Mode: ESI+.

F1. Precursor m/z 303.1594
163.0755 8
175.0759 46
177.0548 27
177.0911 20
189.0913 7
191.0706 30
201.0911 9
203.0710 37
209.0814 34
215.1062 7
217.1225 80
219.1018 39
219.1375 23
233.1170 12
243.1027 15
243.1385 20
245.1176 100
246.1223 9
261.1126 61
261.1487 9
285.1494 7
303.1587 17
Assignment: Ion formula C18H23O4+; adduct and structure open. Confidence 0.98. RT = 5.4 min.
Assigned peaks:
  m/z 303.1587 precursor
  m/z 285.1494 C18H21O3+ loss of H2O
  m/z 261.1487 C16H21O3+ loss of C2H2O
  m/z 261.1126 C15H17O4+ loss of C3H6
  m/z 245.1176 C15H17O3+ loss of C3H6O
  m/z 243.1385 C16H19O2+ loss of C2H4O2
  m/z 243.1027 C15H15O3+ loss of C3H8O
  m/z 233.1170 C14H17O3+ loss of C4H6O
  m/z 219.1018 C13H15O3+ loss of C5H8O
  m/z 217.1225 C14H17O2+ loss of C4H6O2
  m/z 209.0814 C11H13O4+ loss of C7H10
  m/z 203.0710 C12H11O3+ loss of C6H12O
  m/z 201.0911 C13H13O2+ loss of C5H10O2
  m/z 191.0706 C11H11O3+ loss of C7H12O
  m/z 189.0913 C12H13O2+ loss of C6H10O2
  m/z 177.0911 C11H13O2+ loss of C7H10O2
  m/z 177.0548 C10H9O3+ loss of C8H14O
  m/z 175.0759 C11H11O2+ loss of C7H12O2
  m/z 163.0755 C10H11O2+ loss of C8H12O2

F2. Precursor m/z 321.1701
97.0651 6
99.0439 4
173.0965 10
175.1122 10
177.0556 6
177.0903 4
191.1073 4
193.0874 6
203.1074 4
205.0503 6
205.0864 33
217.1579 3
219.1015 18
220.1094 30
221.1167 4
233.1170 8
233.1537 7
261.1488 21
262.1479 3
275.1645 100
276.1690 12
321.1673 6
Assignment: C18H25O5+; most likely C18H24O5 as [M+H]+. No structure assigned. Confidence 0.95. RT = 5.3 min.
Assigned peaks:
  m/z 321.1673 precursor
  m/z 275.1645 C17H23O3+ loss of CH2O2
  m/z 261.1488 C16H21O3+ loss of C2H4O2
  m/z 233.1537 C15H21O2+ loss of C3H4O3
  m/z 233.1170 C14H17O3+ loss of C4H8O2
  m/z 220.1094 C13H16O3+•
  m/z 219.1015 C13H15O3+ loss of C5H10O2
  m/z 205.0864 C12H13O3+ loss of C6H12O2
  m/z 205.0503 C11H9O4+ loss of C7H16O
  m/z 203.1074 C13H15O2+ loss of C5H10O3
  m/z 193.0874 C11H13O3+ loss of C7H12O2
  m/z 191.1073 C12H15O2+ loss of C6H10O3
  m/z 177.0556 C10H9O3+ loss of C8H16O2
  m/z 175.1122 C12H15O+ loss of C6H10O4
  m/z 173.0965 C12H13O+ loss of C6H12O4
  m/z 99.0439 C5H7O2+
  m/z 97.0651 C6H9O+

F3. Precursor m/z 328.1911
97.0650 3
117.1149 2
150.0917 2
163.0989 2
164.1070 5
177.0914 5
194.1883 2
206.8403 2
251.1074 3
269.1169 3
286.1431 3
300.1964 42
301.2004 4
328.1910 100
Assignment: Ion formula C20H26NO3+; adduct and structure open. Confidence 0.99. RT = 5.3 min.
Assigned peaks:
  m/z 328.1910 precursor
  m/z 300.1964 C19H26NO2+ loss of CO
  m/z 251.1074 C17H15O2+ loss of C3H11NO
  m/z 177.0914 C11H13O2+ loss of C9H13NO
  m/z 164.1070 C10H14NO+ loss of C10H12O2
  m/z 150.0917 C9H12NO+ loss of C11H14O2
  m/z 97.0650 C6H9O+

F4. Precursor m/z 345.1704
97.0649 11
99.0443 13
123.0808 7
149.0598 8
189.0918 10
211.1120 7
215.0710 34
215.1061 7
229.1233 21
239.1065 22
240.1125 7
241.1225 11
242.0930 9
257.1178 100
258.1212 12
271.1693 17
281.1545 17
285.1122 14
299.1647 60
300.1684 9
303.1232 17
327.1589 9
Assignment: Ion formula C20H25O5+; adduct and structure open. Confidence 1.00. RT = 5.3 min.
Assigned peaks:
  m/z 327.1589 C20H23O4+ loss of H2O
  m/z 303.1232 C17H19O5+ loss of C3H6
  m/z 299.1647 C19H23O3+ loss of CH2O2
  m/z 285.1122 C17H17O4+ loss of C3H8O
  m/z 281.1545 C19H21O2+ loss of CH2O2 + H2O
  m/z 271.1693 C18H23O2+ loss of C2H2O3
  m/z 257.1178 C16H17O3+ loss of C4H8O2
  m/z 241.1225 C16H17O2+ loss of C4H8O3
  m/z 239.1065 C16H15O2+ loss of C4H10O3
  m/z 229.1233 C15H17O2+ loss of C5H8O3
  m/z 215.0710 C13H11O3+ loss of C7H14O2
  m/z 211.1120 C15H15O+ loss of C5H10O4
  m/z 189.0918 C12H13O2+ loss of C8H12O3
  m/z 149.0598 C9H9O2+ loss of C11H16O3
  m/z 99.0443 C5H7O2+
  m/z 97.0649 C6H9O+

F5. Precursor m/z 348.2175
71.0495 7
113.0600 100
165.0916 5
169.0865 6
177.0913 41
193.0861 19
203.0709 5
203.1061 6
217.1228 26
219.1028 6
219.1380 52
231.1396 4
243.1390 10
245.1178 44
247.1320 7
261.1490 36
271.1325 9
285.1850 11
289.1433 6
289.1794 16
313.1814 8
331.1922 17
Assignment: C20H30NO4+; most likely C20H26O4 as [M+NH4]+. No structure assigned. Confidence 0.98. RT = 5.4 min.
Assigned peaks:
  m/z 331.1922 C20H27O4+ loss of NH3
  m/z 313.1814 C20H25O3+ loss of H2O + NH3
  m/z 289.1433 C17H21O4+ loss of C3H9N
  m/z 285.1850 C19H25O2+ loss of CH5NO2
  m/z 261.1490 C16H21O3+ loss of C4H9NO
  m/z 245.1178 C15H17O3+ loss of C5H13NO
  m/z 243.1390 C16H19O2+ loss of C4H11NO2
  m/z 219.1380 C14H19O2+ loss of C6H11NO2
  m/z 219.1028 C13H15O3+ loss of C7H15NO
  m/z 217.1228 C14H17O2+ loss of C6H13NO2
  m/z 203.0709 C12H11O3+ loss of C8H19NO
  m/z 193.0861 C11H13O3+ loss of C9H17NO
  m/z 177.0913 C11H13O2+ loss of C9H17NO2
  m/z 169.0865 C9H13O3+ loss of C11H17NO
  m/z 165.0916 C10H13O2+ loss of C10H17NO2
  m/z 113.0600 C6H9O2+
  m/z 71.0495 C4H7O+

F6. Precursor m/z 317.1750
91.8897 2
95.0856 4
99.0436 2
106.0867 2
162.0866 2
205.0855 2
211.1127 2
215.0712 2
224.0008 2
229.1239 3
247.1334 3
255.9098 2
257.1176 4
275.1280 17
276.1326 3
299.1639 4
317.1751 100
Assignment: C19H25O4+; most likely C19H24O4 as [M+H]+. No structure assigned. Confidence 0.91. RT = 5.2 min.
Assigned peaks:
  m/z 317.1751 precursor
  m/z 299.1639 C19H23O3+ loss of H2O
  m/z 275.1280 C16H19O4+ loss of C3H6
  m/z 257.1176 C16H17O3+ loss of C3H8O
  m/z 247.1334 C15H19O3+ loss of C4H6O
  m/z 229.1239 C15H17O2+ loss of C4H8O2
  m/z 215.0712 C13H11O3+ loss of C6H14O
  m/z 211.1127 C15H15O+ loss of C4H10O3
  m/z 99.0436 C5H7O2+
  m/z 95.0856 C7H11+

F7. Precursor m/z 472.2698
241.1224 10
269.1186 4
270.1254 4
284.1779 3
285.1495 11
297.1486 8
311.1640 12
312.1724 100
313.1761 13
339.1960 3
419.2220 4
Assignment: Tentative composition C27H38NO6+. Confidence 0.88. RT = 5.4 min.
Assigned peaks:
  m/z 312.1724 C20H24O3+•
  m/z 311.1640 C20H23O3+ loss of C7H15NO3
  m/z 297.1486 C19H21O3+ loss of C8H17NO3
  m/z 285.1495 C18H21O3+ loss of C9H17NO3
  m/z 269.1186 C17H17O3+
  m/z 241.1224 C16H17O2+

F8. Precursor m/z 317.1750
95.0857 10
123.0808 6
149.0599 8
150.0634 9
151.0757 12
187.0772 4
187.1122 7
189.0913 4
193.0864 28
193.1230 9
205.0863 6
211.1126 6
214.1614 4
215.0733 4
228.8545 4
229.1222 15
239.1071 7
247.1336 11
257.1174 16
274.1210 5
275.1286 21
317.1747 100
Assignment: C19H25O4+; most likely C19H24O4 as [M+H]+. No structure assigned. Confidence 0.96. RT = 5.3 min.
Assigned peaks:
  m/z 317.1747 precursor
  m/z 275.1286 C16H19O4+ loss of C3H6
  m/z 274.1210 C16H18O4+•
  m/z 257.1174 C16H17O3+ loss of C3H8O
  m/z 247.1336 C15H19O3+ loss of C4H6O
  m/z 239.1071 C16H15O2+ loss of C3H10O2
  m/z 229.1222 C15H17O2+ loss of C4H8O2
  m/z 211.1126 C15H15O+ loss of C4H10O3
  m/z 205.0863 C12H13O3+ loss of C7H12O
  m/z 193.1230 C12H17O2+ loss of C7H8O2
  m/z 193.0864 C11H13O3+ loss of C8H12O
  m/z 189.0913 C12H13O2+ loss of C7H12O2
  m/z 187.1122 C13H15O+ loss of C6H10O3
  m/z 151.0757 C9H11O2+ loss of C10H14O2
  m/z 149.0599 C9H9O2+ loss of C10H16O2
  m/z 95.0857 C7H11+

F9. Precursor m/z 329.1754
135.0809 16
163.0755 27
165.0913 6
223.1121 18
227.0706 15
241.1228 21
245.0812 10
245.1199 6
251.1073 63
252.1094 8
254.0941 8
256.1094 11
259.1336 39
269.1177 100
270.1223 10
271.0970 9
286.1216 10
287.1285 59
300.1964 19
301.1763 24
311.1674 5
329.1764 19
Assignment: Ion formula C20H25O4+; adduct and structure open. Confidence 1.00. RT = 5.3 min.
Assigned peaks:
  m/z 329.1764 precursor
  m/z 287.1285 C17H19O4+ loss of C3H6
  m/z 271.0970 C16H15O4+ loss of C4H10
  m/z 269.1177 C17H17O3+ loss of C3H8O
  m/z 259.1336 C16H19O3+ loss of C4H6O
  m/z 256.1094 C16H16O3+•
  m/z 251.1073 C17H15O2+ loss of C3H10O2
  m/z 245.0812 C14H13O4+ loss of C6H12
  m/z 241.1228 C16H17O2+ loss of C4H8O2
  m/z 227.0706 C14H11O3+ loss of C6H14O
  m/z 223.1121 C16H15O+ loss of C4H10O3
  m/z 165.0913 C10H13O2+ loss of C10H12O2
  m/z 163.0755 C10H11O2+ loss of C10H14O2
  m/z 135.0809 C9H11O+ loss of C11H14O3

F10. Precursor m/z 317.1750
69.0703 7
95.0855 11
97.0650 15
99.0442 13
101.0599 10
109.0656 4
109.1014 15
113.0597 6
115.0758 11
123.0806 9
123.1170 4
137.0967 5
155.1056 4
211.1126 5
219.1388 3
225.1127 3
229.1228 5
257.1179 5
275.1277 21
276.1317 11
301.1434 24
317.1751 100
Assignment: C19H25O4+; most likely C19H24O4 as [M+H]+. No structure assigned. Confidence 0.92. RT = 5.2 min.
Assigned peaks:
  m/z 317.1751 precursor
  m/z 301.1434 C18H21O4+ loss of CH4
  m/z 275.1277 C16H19O4+ loss of C3H6
  m/z 257.1179 C16H17O3+ loss of C3H8O
  m/z 229.1228 C15H17O2+ loss of C4H8O2
  m/z 225.1127 C12H17O4+ loss of C7H8
  m/z 219.1388 C14H19O2+ loss of C5H6O2
  m/z 211.1126 C15H15O+ loss of C4H10O3
  m/z 137.0967 C9H13O+ loss of C10H12O3
  m/z 123.1170 C9H15+ loss of C10H10O4
  m/z 115.0758 C6H11O2+
  m/z 113.0597 C6H9O2+
  m/z 109.1014 C8H13+
  m/z 109.0656 C7H9O+
  m/z 101.0599 C5H9O2+
  m/z 99.0442 C5H7O2+
  m/z 97.0650 C6H9O+
  m/z 95.0855 C7H11+
  m/z 69.0703 C5H9+

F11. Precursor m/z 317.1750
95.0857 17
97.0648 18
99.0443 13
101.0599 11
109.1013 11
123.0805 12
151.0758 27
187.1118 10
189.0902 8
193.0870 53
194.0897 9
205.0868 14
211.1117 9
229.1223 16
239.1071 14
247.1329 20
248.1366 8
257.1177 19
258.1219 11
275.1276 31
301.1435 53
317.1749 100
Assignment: C19H25O4+; most likely C19H24O4 as [M+H]+. No structure assigned. Confidence 0.94. RT = 5.3 min.
Assigned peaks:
  m/z 317.1749 precursor
  m/z 301.1435 C18H21O4+ loss of CH4
  m/z 275.1276 C16H19O4+ loss of C3H6
  m/z 257.1177 C16H17O3+ loss of C3H8O
  m/z 247.1329 C15H19O3+ loss of C4H6O
  m/z 239.1071 C16H15O2+ loss of C3H10O2
  m/z 229.1223 C15H17O2+ loss of C4H8O2
  m/z 211.1117 C15H15O+ loss of C4H10O3
  m/z 205.0868 C12H13O3+ loss of C7H12O
  m/z 193.0870 C11H13O3+ loss of C8H12O
  m/z 187.1118 C13H15O+ loss of C6H10O3
  m/z 151.0758 C9H11O2+ loss of C10H14O2
  m/z 109.1013 C8H13+
  m/z 101.0599 C5H9O2+
  m/z 99.0443 C5H7O2+
  m/z 97.0648 C6H9O+
  m/z 95.0857 C7H11+

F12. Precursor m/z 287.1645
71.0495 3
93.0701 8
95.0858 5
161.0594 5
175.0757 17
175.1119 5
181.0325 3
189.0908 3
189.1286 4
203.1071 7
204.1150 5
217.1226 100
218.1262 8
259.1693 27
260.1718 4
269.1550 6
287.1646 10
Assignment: Ion formula C18H23O3+; adduct and structure open. Confidence 0.99. RT = 5.3 min.
Assigned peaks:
  m/z 287.1646 precursor
  m/z 269.1550 C18H21O2+ loss of H2O
  m/z 259.1693 C17H23O2+ loss of CO
  m/z 217.1226 C14H17O2+ loss of C4H6O
  m/z 203.1071 C13H15O2+ loss of C5H8O
  m/z 189.1286 C13H17O+ loss of C5H6O2
  m/z 175.1119 C12H15O+ loss of C6H8O2
  m/z 175.0757 C11H11O2+ loss of C7H12O
  m/z 161.0594 C10H9O2+ loss of C8H14O
  m/z 95.0858 C7H11+ loss of C11H12O3
  m/z 93.0701 C7H9+ loss of C11H14O3

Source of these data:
Species: Homo sapiens
MS platform: Q Exactive
This injection: treatment: peroxymonosulfate bleaching; method: C18 LC-MS/MS positive mode DDA, Q Exactive; material: tooth crown (enamel and dentin)
Data set: phase 3 300 human teeth samples
Repository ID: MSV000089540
